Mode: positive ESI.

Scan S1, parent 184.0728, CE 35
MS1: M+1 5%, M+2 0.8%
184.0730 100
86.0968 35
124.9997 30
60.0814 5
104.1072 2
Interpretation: The ion is C5H15NO4P+. RT = 485 s.
Peak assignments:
- 184.0730 = C5H15NO4P+ (precursor)
- 124.9997 = C2H6O4P+
- 104.1072 = C5H14NO+
- 86.0968 = C5H12N+
- 60.0814 = C3H10N+

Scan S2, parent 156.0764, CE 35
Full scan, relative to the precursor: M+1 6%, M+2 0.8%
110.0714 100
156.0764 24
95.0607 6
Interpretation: [M+H]+ of C6H9N3O2: histidine, NC(Cc1c[nH]cn1)C(=O)O. Likely class: Carboxylic acids and derivatives. RT = 485 s.
Peak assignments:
- 156.0764 = C6H10N3O2+ (precursor)
- 110.0714 = C5H8N3+ histidine immonium
- 95.0607 = C5H7N2+
Candidates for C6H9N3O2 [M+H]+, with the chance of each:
- histidine, NC(Cc1c[nH]cn1)C(=O)O, p=0.91
- other, p=0.09

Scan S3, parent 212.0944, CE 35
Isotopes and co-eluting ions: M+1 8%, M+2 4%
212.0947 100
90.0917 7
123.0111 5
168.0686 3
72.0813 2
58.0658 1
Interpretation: The ion is C7H18NO4S+. Likely class: Organic sulfonic acids and derivatives. RT = 488 s.
Peak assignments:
- 212.0947 = C7H18NO4S+ (precursor)
- 168.0686 = C5H14NO3S+
- 123.0111 = C3H7O3S+
- 90.0917 = C4H12NO+
- 72.0813 = C4H10N+
- 58.0658 = C3H8N+

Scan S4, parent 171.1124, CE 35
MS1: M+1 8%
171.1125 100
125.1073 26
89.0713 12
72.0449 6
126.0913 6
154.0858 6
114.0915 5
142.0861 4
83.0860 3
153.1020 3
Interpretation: The ion is C8H15N2O2+. RT = 498 s.
Peak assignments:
- 171.1125 = C8H15N2O2+ (precursor)
- 154.0858 = C8H12NO2+
- 153.1020 = C8H13N2O+
- 142.0861 = C7H12NO2+
- 126.0913 = C7H12NO+
- 125.1073 = C7H13N2+
- 114.0915 = C6H12NO+
- 89.0713 = C3H9N2O+
- 83.0860 = C6H11+
- 72.0449 = C3H6NO+
Candidates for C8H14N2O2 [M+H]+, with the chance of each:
- 1,5-diazecane-2,6-dione, O=C1CCCCNC(=O)CCN1, p=0.10
- other, p=0.90

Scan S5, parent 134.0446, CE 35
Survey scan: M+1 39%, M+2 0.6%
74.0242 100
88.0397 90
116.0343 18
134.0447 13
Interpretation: No confident match or formula. RT = 504 s

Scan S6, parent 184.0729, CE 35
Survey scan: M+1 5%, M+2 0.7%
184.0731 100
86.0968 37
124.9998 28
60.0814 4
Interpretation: The ion is C5H15NO4P+. May be an in-source fragment. RT = 507 s.
Peak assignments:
- 184.0731 = C5H15NO4P+ (precursor)
- 124.9998 = C2H6O4P+
- 86.0968 = C5H12N+
- 60.0814 = C3H10N+

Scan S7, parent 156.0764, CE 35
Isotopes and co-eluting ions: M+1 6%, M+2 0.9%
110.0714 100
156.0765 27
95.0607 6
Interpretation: [M+H]+ of histidine (C6H9N3O2); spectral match. NC(Cc1cnc[nH]1)C(=O)O A positional isomer or stereoisomer could give the same spectrum. Compound class: Carboxylic acids and derivatives. RT = 507 s.
Peak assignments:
- 156.0765 = C6H10N3O2+ (precursor)
- 110.0714 = C5H8N3+ histidine immonium
- 95.0607 = C5H7N2+

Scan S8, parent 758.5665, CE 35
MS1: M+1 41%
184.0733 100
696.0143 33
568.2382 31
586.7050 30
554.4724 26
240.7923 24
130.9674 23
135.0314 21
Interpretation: PC 34:2, C42H80NO8P, [M+H]+; phosphatidylcholine by its class-specific fragments. RT = 510 s.
Peak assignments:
- 554.4724 = C33H65NO3P+
- 184.0733 = C5H15NO4P+
- 135.0314 = C7H5NO2+•

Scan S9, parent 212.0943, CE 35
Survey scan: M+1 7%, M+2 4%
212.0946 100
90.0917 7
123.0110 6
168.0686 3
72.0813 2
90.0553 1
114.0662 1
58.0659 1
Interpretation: The ion is C7H18NO4S+. Likely class: Organic sulfonic acids and derivatives. RT = 520 s.
Peak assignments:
- 212.0946 = C7H18NO4S+ (precursor)
- 168.0686 = C5H14NO3S+
- 123.0110 = C3H7O3S+
- 90.0917 = C4H12NO+
- 90.0553 = C3H8NO2+
- 72.0813 = C4H10N+
- 58.0659 = C3H8N+
Candidates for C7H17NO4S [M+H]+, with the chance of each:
- C[N+](C)(CCO)CCCS(=O)(=O)[O-], p=0.30
- other, p=0.70

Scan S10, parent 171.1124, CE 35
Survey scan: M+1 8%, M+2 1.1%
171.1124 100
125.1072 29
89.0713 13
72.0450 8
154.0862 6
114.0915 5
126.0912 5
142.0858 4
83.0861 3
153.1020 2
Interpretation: The ion is C8H15N2O2+. RT = 520 s.
Peak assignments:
- 171.1124 = C8H15N2O2+ (precursor)
- 154.0862 = C8H12NO2+
- 153.1020 = C8H13N2O+
- 142.0858 = C7H12NO2+
- 126.0912 = C7H12NO+
- 125.1072 = C7H13N2+
- 114.0915 = C6H12NO+
- 89.0713 = C3H9N2O+
- 83.0861 = C6H11+
- 72.0450 = C3H6NO+
Candidates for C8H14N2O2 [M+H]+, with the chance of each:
- 1,5-diazecane-2,6-dione, O=C1CCCCNC(=O)CCN1, p=0.10
- other, p=0.90

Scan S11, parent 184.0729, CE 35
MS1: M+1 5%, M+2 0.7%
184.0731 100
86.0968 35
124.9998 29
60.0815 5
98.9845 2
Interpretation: The ion is C5H15NO4P+. RT = 529 s.
Peak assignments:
- 184.0731 = C5H15NO4P+ (precursor)
- 124.9998 = C2H6O4P+
- 98.9845 = H4O4P+
- 86.0968 = C5H12N+
- 60.0815 = C3H10N+

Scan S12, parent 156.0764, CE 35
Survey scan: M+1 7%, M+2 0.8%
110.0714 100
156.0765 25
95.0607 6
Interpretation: [M+H]+ of C6H9N3O2: histidine, NC(Cc1c[nH]cn1)C(=O)O. RT = 529 s.
Peak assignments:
- 156.0765 = C6H10N3O2+ (precursor)
- 110.0714 = C5H8N3+ histidine immonium
- 95.0607 = C5H7N2+
Candidates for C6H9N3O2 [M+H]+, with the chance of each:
- histidine, NC(Cc1c[nH]cn1)C(=O)O, p=0.91
- other, p=0.09

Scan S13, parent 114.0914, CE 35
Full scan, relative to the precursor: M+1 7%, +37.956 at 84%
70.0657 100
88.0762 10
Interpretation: The ion is C6H12NO+. RT = 539 s.
Peak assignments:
- 88.0762 = C4H10NO+
- 70.0657 = C4H8N+
Candidates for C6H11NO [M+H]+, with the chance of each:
- 2,4,5-trimethyl-2,5-dihydro-1,3-oxazole, CC1=NC(C)OC1C, p=0.14
- other, p=0.86

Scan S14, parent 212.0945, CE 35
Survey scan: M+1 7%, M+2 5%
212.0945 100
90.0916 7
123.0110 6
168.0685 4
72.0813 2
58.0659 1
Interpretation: The ion is C7H18NO4S+. Likely class: Organic sulfonic acids and derivatives. RT = 542 s.
Peak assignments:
- 212.0945 = C7H18NO4S+ (precursor)
- 168.0685 = C5H14NO3S+
- 123.0110 = C3H7O3S+
- 90.0916 = C4H12NO+
- 72.0813 = C4H10N+
- 58.0659 = C3H8N+

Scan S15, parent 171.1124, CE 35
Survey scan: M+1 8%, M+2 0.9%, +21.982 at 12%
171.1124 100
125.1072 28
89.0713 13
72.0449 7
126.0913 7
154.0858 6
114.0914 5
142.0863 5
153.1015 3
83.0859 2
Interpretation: The ion is C8H15N2O2+. RT = 543 s.
Peak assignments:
- 171.1124 = C8H15N2O2+ (precursor)
- 154.0858 = C8H12NO2+
- 153.1015 = C8H13N2O+
- 142.0863 = C7H12NO2+
- 126.0913 = C7H12NO+
- 125.1072 = C7H13N2+
- 114.0914 = C6H12NO+
- 89.0713 = C3H9N2O+
- 83.0859 = C6H11+
- 72.0449 = C3H6NO+
Candidates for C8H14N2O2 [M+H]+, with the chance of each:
- 1,5-diazecane-2,6-dione, O=C1CCCCNC(=O)CCN1, p=0.10
- other, p=0.90

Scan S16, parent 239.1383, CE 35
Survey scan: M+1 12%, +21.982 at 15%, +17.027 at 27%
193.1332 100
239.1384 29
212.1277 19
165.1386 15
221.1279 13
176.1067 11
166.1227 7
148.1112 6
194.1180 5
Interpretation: The ion is C12H19N2O3+. RT = 543 s.
Peak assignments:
- 239.1384 = C12H19N2O3+ (precursor)
- 221.1279 = C12H17N2O2+
- 212.1277 = C11H18NO3+
- 194.1180 = C11H16NO2+
- 193.1332 = C11H17N2O+
- 176.1067 = C11H14NO+
- 166.1227 = C10H16NO+
- 165.1386 = C10H17N2+
Candidates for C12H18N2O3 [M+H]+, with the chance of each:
- O=C(O)C1C2CNCC(C2)C2CCCC(=O)N21, p=0.04
- 2-amino-6-(2-formyl-5-methylpyrrol-1-yl)hexanoic acid, Cc1ccc(C=O)n1CCCCC(N)C(=O)O (in silico), p=0.04
- O=C(O)C1CC2(CN1)CC1(CCCC1)NC2=O, p=0.03
- other, p=0.89

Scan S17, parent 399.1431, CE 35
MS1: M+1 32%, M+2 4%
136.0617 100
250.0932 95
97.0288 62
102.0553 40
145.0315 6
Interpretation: Level 2: S-adenosyl-L-methionine | C15H22N6O5S | [M+H]+ | [S+](C)(CCC(N)C(=O)[O-])CC1OC(n2cnc3c(N)ncnc32)C(O)C1O. RT = 549 s.
Peak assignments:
- 250.0932 = C10H12N5O3+ (piece *CC1OC(n2cnc3c(N)ncnc32)C(O)C1O)
- 136.0617 = C5H6N5+ protonated adenine
- 102.0553 = C4H8NO2+
- 97.0288 = C5H5O2+

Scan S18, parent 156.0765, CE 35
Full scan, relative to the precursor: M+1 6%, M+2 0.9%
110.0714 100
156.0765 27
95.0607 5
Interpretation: [M+H]+ of C6H9N3O2: histidine, NC(Cc1c[nH]cn1)C(=O)O. Likely class: Carboxylic acids and derivatives. RT = 552 s.
Peak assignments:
- 156.0765 = C6H10N3O2+ (precursor)
- 110.0714 = C5H8N3+ histidine immonium
- 95.0607 = C5H7N2+
Candidates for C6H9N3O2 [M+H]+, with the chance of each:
- histidine, NC(Cc1c[nH]cn1)C(=O)O, p=0.91
- other, p=0.09

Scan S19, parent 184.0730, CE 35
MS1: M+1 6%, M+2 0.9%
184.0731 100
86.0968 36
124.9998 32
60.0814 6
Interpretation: The ion is C5H15NO4P+. RT = 552 s.
Peak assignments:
- 184.0731 = C5H15NO4P+ (precursor)
- 124.9998 = C2H6O4P+
- 86.0968 = C5H12N+
- 60.0814 = C3H10N+

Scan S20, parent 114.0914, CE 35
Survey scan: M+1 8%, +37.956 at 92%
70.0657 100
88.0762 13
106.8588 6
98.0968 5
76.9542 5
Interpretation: The ion is C6H12NO+. RT = 566 s.
Peak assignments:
- 88.0762 = C4H10NO+
- 70.0657 = C4H8N+
Candidates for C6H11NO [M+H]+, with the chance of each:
- 2,4,5-trimethyl-2,5-dihydro-1,3-oxazole, CC1=NC(C)OC1C, p=0.14
- other, p=0.86

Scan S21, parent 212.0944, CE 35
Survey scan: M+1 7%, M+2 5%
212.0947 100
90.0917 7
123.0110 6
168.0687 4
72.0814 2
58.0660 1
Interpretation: The ion is C7H18NO4S+. Likely class: Organic sulfonic acids and derivatives. RT = 566 s.
Peak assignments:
- 212.0947 = C7H18NO4S+ (precursor)
- 168.0687 = C5H14NO3S+
- 123.0110 = C3H7O3S+
- 90.0917 = C4H12NO+
- 72.0814 = C4H10N+
- 58.0660 = C3H8N+

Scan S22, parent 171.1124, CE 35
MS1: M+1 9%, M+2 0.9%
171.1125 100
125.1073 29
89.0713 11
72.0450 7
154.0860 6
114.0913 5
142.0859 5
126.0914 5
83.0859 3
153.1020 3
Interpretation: The ion is C8H15N2O2+. RT = 566 s.
Peak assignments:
- 171.1125 = C8H15N2O2+ (precursor)
- 154.0860 = C8H12NO2+
- 153.1020 = C8H13N2O+
- 142.0859 = C7H12NO2+
- 126.0914 = C7H12NO+
- 125.1073 = C7H13N2+
- 114.0913 = C6H12NO+
- 89.0713 = C3H9N2O+
- 83.0859 = C6H11+
- 72.0450 = C3H6NO+
Candidates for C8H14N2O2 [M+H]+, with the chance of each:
- 1,5-diazecane-2,6-dione, O=C1CCCCNC(=O)CCN1, p=0.10
- other, p=0.90

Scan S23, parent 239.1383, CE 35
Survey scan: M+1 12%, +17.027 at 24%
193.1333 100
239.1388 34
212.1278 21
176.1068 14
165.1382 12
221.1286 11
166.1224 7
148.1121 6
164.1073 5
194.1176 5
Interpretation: The ion is C12H19N2O3+. RT = 569 s.
Peak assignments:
- 239.1388 = C12H19N2O3+ (precursor)
- 221.1286 = C12H17N2O2+
- 212.1278 = C11H18NO3+
- 194.1176 = C11H16NO2+
- 193.1333 = C11H17N2O+
- 176.1068 = C11H14NO+
- 166.1224 = C10H16NO+
- 165.1382 = C10H17N2+
- 164.1073 = C10H14NO+
- 148.1121 = C10H14N+
Candidates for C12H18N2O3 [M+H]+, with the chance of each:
- O=C(O)C1C2CNCC(C2)C2CCCC(=O)N21, p=0.04
- 2-amino-6-(2-formyl-5-methylpyrrol-1-yl)hexanoic acid, Cc1ccc(C=O)n1CCCCC(N)C(=O)O (in silico), p=0.04
- O=C(O)C1CC2(CN1)CC1(CCCC1)NC2=O, p=0.03
- other, p=0.89

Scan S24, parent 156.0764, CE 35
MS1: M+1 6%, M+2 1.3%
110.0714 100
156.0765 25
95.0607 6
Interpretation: [M+H]+ of C6H9N3O2: histidine, NC(Cc1c[nH]cn1)C(=O)O. Likely class: Carboxylic acids and derivatives. RT = 575 s.
Peak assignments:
- 156.0765 = C6H10N3O2+ (precursor)
- 110.0714 = C5H8N3+ histidine immonium
- 95.0607 = C5H7N2+
Candidates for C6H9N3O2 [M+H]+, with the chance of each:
- histidine, NC(Cc1c[nH]cn1)C(=O)O, p=0.91
- other, p=0.09

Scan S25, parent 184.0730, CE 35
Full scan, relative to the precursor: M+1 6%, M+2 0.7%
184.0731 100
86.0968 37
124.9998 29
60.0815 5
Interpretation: The ion is C5H15NO4P+. RT = 575 s.
Peak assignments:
- 184.0731 = C5H15NO4P+ (precursor)
- 124.9998 = C2H6O4P+
- 86.0968 = C5H12N+
- 60.0815 = C3H10N+

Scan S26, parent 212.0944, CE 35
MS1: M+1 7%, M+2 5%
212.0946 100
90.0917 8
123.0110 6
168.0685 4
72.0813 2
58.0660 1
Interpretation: The ion is C7H18NO4S+. Likely class: Organic sulfonic acids and derivatives. RT = 589 s.
Peak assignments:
- 212.0946 = C7H18NO4S+ (precursor)
- 168.0685 = C5H14NO3S+
- 123.0110 = C3H7O3S+
- 90.0917 = C4H12NO+
- 72.0813 = C4H10N+
- 58.0660 = C3H8N+

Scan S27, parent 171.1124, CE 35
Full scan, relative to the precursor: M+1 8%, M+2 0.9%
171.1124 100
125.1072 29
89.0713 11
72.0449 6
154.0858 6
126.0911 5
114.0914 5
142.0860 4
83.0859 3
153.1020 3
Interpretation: The ion is C8H15N2O2+. RT = 589 s.
Peak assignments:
- 171.1124 = C8H15N2O2+ (precursor)
- 154.0858 = C8H12NO2+
- 153.1020 = C8H13N2O+
- 142.0860 = C7H12NO2+
- 126.0911 = C7H12NO+
- 125.1072 = C7H13N2+
- 114.0914 = C6H12NO+
- 89.0713 = C3H9N2O+
- 83.0859 = C6H11+
- 72.0449 = C3H6NO+
Candidates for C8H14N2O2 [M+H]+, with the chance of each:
- 1,5-diazecane-2,6-dione, O=C1CCCCNC(=O)CCN1, p=0.10
- other, p=0.90

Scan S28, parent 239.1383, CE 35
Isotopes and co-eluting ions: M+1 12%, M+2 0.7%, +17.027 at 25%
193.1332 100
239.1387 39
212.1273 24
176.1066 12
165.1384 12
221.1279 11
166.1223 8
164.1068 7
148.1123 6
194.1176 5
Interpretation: The ion is C12H19N2O3+. Likely class: Carboxylic acids and derivatives. RT = 593 s.
Peak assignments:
- 239.1387 = C12H19N2O3+ (precursor)
- 221.1279 = C12H17N2O2+
- 212.1273 = C11H18NO3+
- 194.1176 = C11H16NO2+
- 193.1332 = C11H17N2O+
- 176.1066 = C11H14NO+
- 166.1223 = C10H16NO+
- 165.1384 = C10H17N2+
- 164.1068 = C10H14NO+
- 148.1123 = C10H14N+
Candidates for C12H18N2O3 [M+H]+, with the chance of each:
- O=C(O)C1C2CNCC(C2)C2CCCC(=O)N21, p=0.04
- 2-amino-6-(2-formyl-5-methylpyrrol-1-yl)hexanoic acid, Cc1ccc(C=O)n1CCCCC(N)C(=O)O (in silico), p=0.04
- O=C(O)C1CC2(CN1)CC1(CCCC1)NC2=O, p=0.03
- other, p=0.89

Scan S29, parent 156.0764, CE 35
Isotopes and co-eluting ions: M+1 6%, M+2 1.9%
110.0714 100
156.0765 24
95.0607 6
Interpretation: [M+H]+ of C6H9N3O2: histidine, NC(Cc1c[nH]cn1)C(=O)O. Likely class: Carboxylic acids and derivatives. RT = 600 s.
Peak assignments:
- 156.0765 = C6H10N3O2+ (precursor)
- 110.0714 = C5H8N3+ histidine immonium
- 95.0607 = C5H7N2+
Candidates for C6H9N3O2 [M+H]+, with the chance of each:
- histidine, NC(Cc1c[nH]cn1)C(=O)O, p=0.91
- other, p=0.09

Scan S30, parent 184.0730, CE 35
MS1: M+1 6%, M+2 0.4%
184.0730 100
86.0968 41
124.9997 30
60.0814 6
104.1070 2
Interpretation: The ion is C5H15NO4P+. RT = 600 s.
Peak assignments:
- 184.0730 = C5H15NO4P+ (precursor)
- 124.9997 = C2H6O4P+
- 104.1070 = C5H14NO+
- 86.0968 = C5H12N+
- 60.0814 = C3H10N+

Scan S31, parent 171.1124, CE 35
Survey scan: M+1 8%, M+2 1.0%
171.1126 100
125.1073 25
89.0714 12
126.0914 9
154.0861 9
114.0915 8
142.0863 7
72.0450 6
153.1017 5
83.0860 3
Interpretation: The ion is C8H15N2O2+. RT = 613 s.
Peak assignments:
- 171.1126 = C8H15N2O2+ (precursor)
- 154.0861 = C8H12NO2+
- 153.1017 = C8H13N2O+
- 142.0863 = C7H12NO2+
- 126.0914 = C7H12NO+
- 125.1073 = C7H13N2+
- 114.0915 = C6H12NO+
- 89.0714 = C3H9N2O+
- 83.0860 = C6H11+
- 72.0450 = C3H6NO+
Candidates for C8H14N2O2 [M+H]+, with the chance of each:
- 1,5-diazecane-2,6-dione, O=C1CCCCNC(=O)CCN1, p=0.10
- other, p=0.90

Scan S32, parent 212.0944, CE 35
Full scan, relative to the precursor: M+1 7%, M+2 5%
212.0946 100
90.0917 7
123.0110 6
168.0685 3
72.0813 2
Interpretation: The ion is C7H18NO4S+. Likely class: Organic sulfonic acids and derivatives. RT = 617 s.
Peak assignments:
- 212.0946 = C7H18NO4S+ (precursor)
- 168.0685 = C5H14NO3S+
- 123.0110 = C3H7O3S+
- 90.0917 = C4H12NO+
- 72.0813 = C4H10N+
Candidates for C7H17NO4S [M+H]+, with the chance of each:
- C[N+](C)(CCO)CCCS(=O)(=O)[O-], p=0.30
- other, p=0.70

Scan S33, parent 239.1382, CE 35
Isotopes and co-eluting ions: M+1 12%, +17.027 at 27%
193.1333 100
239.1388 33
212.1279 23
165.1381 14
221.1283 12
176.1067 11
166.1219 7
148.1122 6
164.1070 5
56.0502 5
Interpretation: The ion is C12H19N2O3+. Likely class: Carboxylic acids and derivatives. RT = 620 s.
Peak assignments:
- 239.1388 = C12H19N2O3+ (precursor)
- 221.1283 = C12H17N2O2+
- 212.1279 = C11H18NO3+
- 193.1333 = C11H17N2O+
- 176.1067 = C11H14NO+
- 166.1219 = C10H16NO+
- 165.1381 = C10H17N2+
- 164.1070 = C10H14NO+
- 148.1122 = C10H14N+
- 56.0502 = C3H6N+
Candidates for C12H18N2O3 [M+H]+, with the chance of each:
- O=C(O)C1C2CNCC(C2)C2CCCC(=O)N21, p=0.04
- 2-amino-6-(2-formyl-5-methylpyrrol-1-yl)hexanoic acid, Cc1ccc(C=O)n1CCCCC(N)C(=O)O (in silico), p=0.04
- O=C(O)C1CC2(CN1)CC1(CCCC1)NC2=O, p=0.03
- other, p=0.89

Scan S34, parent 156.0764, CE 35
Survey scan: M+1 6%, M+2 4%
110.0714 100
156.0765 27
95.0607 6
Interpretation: [M+H]+ of C6H9N3O2: histidine, NC(Cc1c[nH]cn1)C(=O)O. Likely class: Carboxylic acids and derivatives. RT = 623 s.
Peak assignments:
- 156.0765 = C6H10N3O2+ (precursor)
- 110.0714 = C5H8N3+ histidine immonium
- 95.0607 = C5H7N2+
Candidates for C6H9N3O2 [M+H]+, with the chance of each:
- histidine, NC(Cc1c[nH]cn1)C(=O)O, p=0.91
- other, p=0.09

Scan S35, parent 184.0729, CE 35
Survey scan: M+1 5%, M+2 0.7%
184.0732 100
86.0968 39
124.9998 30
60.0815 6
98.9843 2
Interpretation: The ion is C5H15NO4P+. RT = 624 s.
Peak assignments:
- 184.0732 = C5H15NO4P+ (precursor)
- 124.9998 = C2H6O4P+
- 98.9843 = H4O4P+
- 86.0968 = C5H12N+
- 60.0815 = C3H10N+

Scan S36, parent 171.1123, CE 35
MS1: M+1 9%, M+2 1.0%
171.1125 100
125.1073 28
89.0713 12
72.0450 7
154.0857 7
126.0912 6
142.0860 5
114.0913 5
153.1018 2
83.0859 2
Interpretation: The ion is C8H15N2O2+. RT = 637 s.
Peak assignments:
- 171.1125 = C8H15N2O2+ (precursor)
- 154.0857 = C8H12NO2+
- 153.1018 = C8H13N2O+
- 142.0860 = C7H12NO2+
- 126.0912 = C7H12NO+
- 125.1073 = C7H13N2+
- 114.0913 = C6H12NO+
- 89.0713 = C3H9N2O+
- 83.0859 = C6H11+
- 72.0450 = C3H6NO+
Candidates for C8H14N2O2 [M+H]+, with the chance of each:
- 1,5-diazecane-2,6-dione, O=C1CCCCNC(=O)CCN1, p=0.10
- other, p=0.90

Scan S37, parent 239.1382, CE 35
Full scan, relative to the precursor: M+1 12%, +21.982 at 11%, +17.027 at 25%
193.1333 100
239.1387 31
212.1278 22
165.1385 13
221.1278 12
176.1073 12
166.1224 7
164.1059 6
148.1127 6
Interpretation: The ion is C12H19N2O3+. Likely class: Carboxylic acids and derivatives. RT = 644 s.
Peak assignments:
- 239.1387 = C12H19N2O3+ (precursor)
- 221.1278 = C12H17N2O2+
- 212.1278 = C11H18NO3+
- 193.1333 = C11H17N2O+
- 176.1073 = C11H14NO+
- 166.1224 = C10H16NO+
- 165.1385 = C10H17N2+
- 148.1127 = C10H14N+
Candidates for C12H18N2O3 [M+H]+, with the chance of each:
- O=C(O)C1C2CNCC(C2)C2CCCC(=O)N21, p=0.04
- 2-amino-6-(2-formyl-5-methylpyrrol-1-yl)hexanoic acid, Cc1ccc(C=O)n1CCCCC(N)C(=O)O (in silico), p=0.04
- O=C(O)C1CC2(CN1)CC1(CCCC1)NC2=O, p=0.03
- other, p=0.89

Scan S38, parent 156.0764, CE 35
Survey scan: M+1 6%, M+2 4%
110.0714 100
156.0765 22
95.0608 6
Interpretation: [M+H]+ of C6H9N3O2: histidine, NC(Cc1c[nH]cn1)C(=O)O. Likely class: Carboxylic acids and derivatives. RT = 647 s.
Peak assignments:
- 156.0765 = C6H10N3O2+ (precursor)
- 110.0714 = C5H8N3+ histidine immonium
- 95.0608 = C5H7N2+
Candidates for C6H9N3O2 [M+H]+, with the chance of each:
- histidine, NC(Cc1c[nH]cn1)C(=O)O, p=0.91
- other, p=0.09

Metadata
Organism or sample type: Mus musculus
Acquired on: Thermo Q Exactive Orbitrap
Health: diabetic pregnancy (hyperglycemic)
Genotype: Akita diabetic dam
Time: embryonic day 12
Material: fetal heart
Treatment: 13C-glucose infusion of dam for 3 hours
Data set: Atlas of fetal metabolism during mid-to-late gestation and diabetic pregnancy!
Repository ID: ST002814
